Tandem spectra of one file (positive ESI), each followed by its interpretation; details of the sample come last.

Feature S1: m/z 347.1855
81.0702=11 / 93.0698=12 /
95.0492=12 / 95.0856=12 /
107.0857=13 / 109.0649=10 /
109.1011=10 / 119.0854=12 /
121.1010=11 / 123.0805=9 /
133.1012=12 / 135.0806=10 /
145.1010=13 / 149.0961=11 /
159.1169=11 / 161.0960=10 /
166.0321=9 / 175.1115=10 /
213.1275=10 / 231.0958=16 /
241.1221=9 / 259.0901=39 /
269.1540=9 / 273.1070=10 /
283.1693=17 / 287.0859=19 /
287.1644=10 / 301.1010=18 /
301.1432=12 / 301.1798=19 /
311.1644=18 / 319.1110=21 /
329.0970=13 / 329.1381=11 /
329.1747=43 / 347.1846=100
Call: The ion is C20H27O5+. Confidence 0.98. Elutes at 7.4 min.
Peak formulas, by exact mass: 81.0702: C6H9+; 93.0698: C7H9+; 95.0492: C6H7O+; 95.0856: C7H11+; 107.0857: C8H11+; 109.0649: C7H9O+; 109.1011: C8H13+; 119.0854: C9H11+; 145.1010: C11H13+; 149.0961: C10H13O+ (loss of C10H14O4); 159.1169: C12H15+ (loss of C8H12O5); 161.0960: C11H13O+ (loss of C9H14O4); 175.1115: C12H15O+ (loss of C8H12O4); 213.1275: C15H17O+ (loss of C5H10O4); 241.1221: C16H17O2+ (loss of C4H10O3); 269.1540: C18H21O2+ (loss of C2H6O3); 283.1693: C19H23O2+ (loss of CH2O2 + H2O); 287.1644: C18H23O3+ (loss of C2H4O2); 301.1432: C18H21O4+ (loss of C2H6O); 301.1798: C19H25O3+ (loss of CH2O2); 311.1644: C20H23O3+ (loss of 2 H2O); 329.1747: C20H25O4+ (loss of H2O); 347.1846: precursor

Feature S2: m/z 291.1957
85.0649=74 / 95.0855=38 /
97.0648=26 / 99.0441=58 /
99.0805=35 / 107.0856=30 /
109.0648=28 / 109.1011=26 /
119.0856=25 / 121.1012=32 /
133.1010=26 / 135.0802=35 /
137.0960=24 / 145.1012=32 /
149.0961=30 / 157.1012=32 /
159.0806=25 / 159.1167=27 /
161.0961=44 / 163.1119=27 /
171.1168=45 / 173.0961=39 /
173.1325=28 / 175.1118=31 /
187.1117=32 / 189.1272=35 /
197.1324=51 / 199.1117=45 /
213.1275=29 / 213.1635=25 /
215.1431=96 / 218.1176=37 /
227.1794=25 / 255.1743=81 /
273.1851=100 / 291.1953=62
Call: The ion is C18H27O3+. Confidence 1.00. Elutes at 7.4 min.
Peak formulas, by exact mass: 85.0649: C5H9O+; 95.0855: C7H11+ (loss of C11H16O3); 97.0648: C6H9O+ (loss of C12H18O2); 99.0441: C5H7O2+ (loss of C13H20O); 99.0805: C6H11O+ (loss of C12H16O2); 107.0856: C8H11+ (loss of C10H16O3); 109.0648: C7H9O+ (loss of C11H18O2); 109.1011: C8H13+ (loss of C10H14O3); 119.0856: C9H11+ (loss of C9H16O3); 137.0960: C9H13O+ (loss of C9H14O2); 145.1012: C11H13+ (loss of C7H14O3); 149.0961: C10H13O+ (loss of C8H14O2); 157.1012: C12H13+ (loss of C6H14O3); 159.0806: C11H11O+ (loss of C7H16O2); 159.1167: C12H15+ (loss of C6H12O3); 161.0961: C11H13O+ (loss of C7H14O2); 163.1119: C11H15O+ (loss of C7H12O2); 171.1168: C13H15+ (loss of C5H12O3); 173.0961: C12H13O+ (loss of C6H14O2); 173.1325: C13H17+ (loss of C5H10O3); 175.1118: C12H15O+ (loss of C6H12O2); 187.1117: C13H15O+ (loss of C5H12O2); 189.1272: C13H17O+ (loss of C5H10O2); 197.1324: C15H17+ (loss of C3H10O3); 213.1275: C15H17O+ (loss of C3H10O2); 213.1635: C16H21+ (loss of C2H6O3); 215.1431: C15H19O+ (loss of C3H8O2); 227.1794: C17H23+ (loss of CH2O2 + H2O); 255.1743: C18H23O+ (loss of 2 H2O); 273.1851: C18H25O2+ (loss of H2O); 291.1953: precursor

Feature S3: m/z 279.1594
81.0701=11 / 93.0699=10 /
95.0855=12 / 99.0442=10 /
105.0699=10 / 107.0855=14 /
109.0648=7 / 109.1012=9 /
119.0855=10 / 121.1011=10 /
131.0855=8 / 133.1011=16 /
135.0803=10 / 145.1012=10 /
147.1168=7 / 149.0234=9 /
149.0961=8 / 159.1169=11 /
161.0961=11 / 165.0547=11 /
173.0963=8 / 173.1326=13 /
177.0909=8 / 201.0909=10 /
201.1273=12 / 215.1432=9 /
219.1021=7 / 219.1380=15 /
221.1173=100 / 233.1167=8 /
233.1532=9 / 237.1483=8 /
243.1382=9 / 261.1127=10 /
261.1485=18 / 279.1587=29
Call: C16H23O4+; most likely C16H22O4 as [M+H]+. No structure assigned. Confidence 0.76. Elutes at 7.4 min.
Peak formulas, by exact mass: 81.0701: C6H9+ (loss of C10H14O4); 93.0699: C7H9+ (loss of C9H14O4); 95.0855: C7H11+ (loss of C9H12O4); 99.0442: C5H7O2+ (loss of C11H16O2); 105.0699: C8H9+ (loss of C8H14O4); 107.0855: C8H11+ (loss of C8H12O4); 109.0648: C7H9O+ (loss of C9H14O3); 109.1012: C8H13+ (loss of C8H10O4); 119.0855: C9H11+ (loss of C7H12O4); 131.0855: C10H11+ (loss of C6H12O4); 145.1012: C11H13+ (loss of C5H10O4); 147.1168: C11H15+ (loss of C5H8O4); 149.0234: C8H5O3+ (loss of C8H18O); 149.0961: C10H13O+ (loss of C6H10O3); 159.1169: C12H15+ (loss of C4H8O4); 161.0961: C11H13O+ (loss of C5H10O3); 165.0547: C9H9O3+ (loss of C7H14O); 173.0963: C12H13O+ (loss of C4H10O3); 173.1326: C13H17+ (loss of C3H6O4); 177.0909: C11H13O2+ (loss of C5H10O2); 201.0909: C13H13O2+ (loss of C3H10O2); 201.1273: C14H17O+ (loss of C2H6O3); 215.1432: C15H19O+ (loss of CH2O2 + H2O); 219.1021: C13H15O3+ (loss of C3H8O); 219.1380: C14H19O2+ (loss of C2H4O2); 221.1173: C13H17O3+ (loss of C3H6O); 233.1167: C14H17O3+ (loss of C2H6O); 233.1532: C15H21O2+ (loss of CH2O2); 237.1483: C14H21O3+ (loss of C2H2O); 243.1382: C16H19O2+ (loss of 2 H2O); 261.1485: C16H21O3+ (loss of H2O); 279.1587: precursor

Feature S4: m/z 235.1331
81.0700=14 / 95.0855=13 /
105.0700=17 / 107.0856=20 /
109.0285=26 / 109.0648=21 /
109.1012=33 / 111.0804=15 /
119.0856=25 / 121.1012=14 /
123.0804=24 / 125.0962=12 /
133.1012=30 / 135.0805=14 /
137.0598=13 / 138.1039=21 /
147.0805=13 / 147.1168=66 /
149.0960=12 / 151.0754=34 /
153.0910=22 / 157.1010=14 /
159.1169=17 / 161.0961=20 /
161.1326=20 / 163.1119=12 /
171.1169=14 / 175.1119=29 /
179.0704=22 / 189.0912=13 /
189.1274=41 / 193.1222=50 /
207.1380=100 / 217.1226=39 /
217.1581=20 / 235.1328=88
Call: The ion is C14H19O3+. Confidence 1.00. Elutes at 7.4 min.
Peak formulas, by exact mass: 81.0700: C6H9+ (loss of C8H10O3); 95.0855: C7H11+ (loss of C7H8O3); 105.0700: C8H9+ (loss of C6H10O3); 107.0856: C8H11+ (loss of C6H8O3); 109.0285: C6H5O2+ (loss of C8H14O); 109.0648: C7H9O+ (loss of C7H10O2); 109.1012: C8H13+ (loss of C6H6O3); 111.0804: C7H11O+ (loss of C7H8O2); 119.0856: C9H11+ (loss of C5H8O3); 125.0962: C8H13O+ (loss of C6H6O2); 137.0598: C8H9O2+ (loss of C6H10O); 147.0805: C10H11O+ (loss of C4H8O2); 147.1168: C11H15+ (loss of C3H4O3); 149.0960: C10H13O+ (loss of C4H6O2); 151.0754: C9H11O2+ (loss of C5H8O); 153.0910: C9H13O2+ (loss of C5H6O); 157.1010: C12H13+ (loss of C2H6O3); 159.1169: C12H15+ (loss of C2H4O3); 161.0961: C11H13O+ (loss of C3H6O2); 161.1326: C12H17+ (loss of C2H2O3); 163.1119: C11H15O+ (loss of C3H4O2); 171.1169: C13H15+ (loss of CH2O2 + H2O); 175.1119: C12H15O+ (loss of C2H4O2); 179.0704: C10H11O3+ (loss of C4H8); 189.0912: C12H13O2+ (loss of C2H6O); 189.1274: C13H17O+ (loss of CH2O2); 193.1222: C12H17O2+ (loss of C2H2O); 207.1380: C13H19O2+ (loss of CO); 217.1226: C14H17O2+ (loss of H2O); 235.1328: precursor

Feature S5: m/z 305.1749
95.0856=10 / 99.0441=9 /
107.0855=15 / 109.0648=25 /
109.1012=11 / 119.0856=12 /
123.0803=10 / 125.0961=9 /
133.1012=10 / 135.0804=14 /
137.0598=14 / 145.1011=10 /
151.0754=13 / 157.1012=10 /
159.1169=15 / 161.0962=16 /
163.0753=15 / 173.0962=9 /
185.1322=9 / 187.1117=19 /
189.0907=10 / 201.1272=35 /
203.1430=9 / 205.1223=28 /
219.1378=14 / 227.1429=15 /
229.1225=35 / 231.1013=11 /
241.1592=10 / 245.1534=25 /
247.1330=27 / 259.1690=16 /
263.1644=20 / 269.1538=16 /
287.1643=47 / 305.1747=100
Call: The ion is C18H25O4+. Confidence 1.00. Elutes at 7.4 min.
Peak formulas, by exact mass: 95.0856: C7H11+; 99.0441: C5H7O2+; 107.0855: C8H11+ (loss of C10H14O4); 109.0648: C7H9O+ (loss of C11H16O3); 109.1012: C8H13+ (loss of C10H12O4); 119.0856: C9H11+ (loss of C9H14O4); 125.0961: C8H13O+ (loss of C10H12O3); 137.0598: C8H9O2+ (loss of C10H16O2); 145.1011: C11H13+ (loss of C7H12O4); 151.0754: C9H11O2+ (loss of C9H14O2); 157.1012: C12H13+ (loss of C6H12O4); 159.1169: C12H15+ (loss of C6H10O4); 161.0962: C11H13O+ (loss of C7H12O3); 163.0753: C10H11O2+ (loss of C8H14O2); 173.0962: C12H13O+ (loss of C6H12O3); 185.1322: C14H17+ (loss of C4H8O4); 187.1117: C13H15O+ (loss of C5H10O3); 189.0907: C12H13O2+ (loss of C6H12O2); 201.1272: C14H17O+ (loss of C4H8O3); 203.1430: C14H19O+ (loss of C4H6O3); 205.1223: C13H17O2+ (loss of C5H8O2); 219.1378: C14H19O2+ (loss of C4H6O2); 227.1429: C16H19O+ (loss of C2H6O3); 229.1225: C15H17O2+ (loss of C3H8O2); 231.1013: C14H15O3+ (loss of C4H10O); 241.1592: C17H21O+ (loss of CH2O2 + H2O); 245.1534: C16H21O2+ (loss of C2H4O2); 247.1330: C15H19O3+ (loss of C3H6O); 259.1690: C17H23O2+ (loss of CH2O2); 263.1644: C16H23O3+ (loss of C2H2O); 269.1538: C18H21O2+ (loss of 2 H2O); 287.1643: C18H23O3+ (loss of H2O); 305.1747: precursor

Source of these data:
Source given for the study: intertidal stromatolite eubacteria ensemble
MS platform: Q Exactive
Setting: stromatolite barrage pool
Site: S8
Method: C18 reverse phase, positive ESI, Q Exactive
Material: pool water (dissolved organic matter)
Study: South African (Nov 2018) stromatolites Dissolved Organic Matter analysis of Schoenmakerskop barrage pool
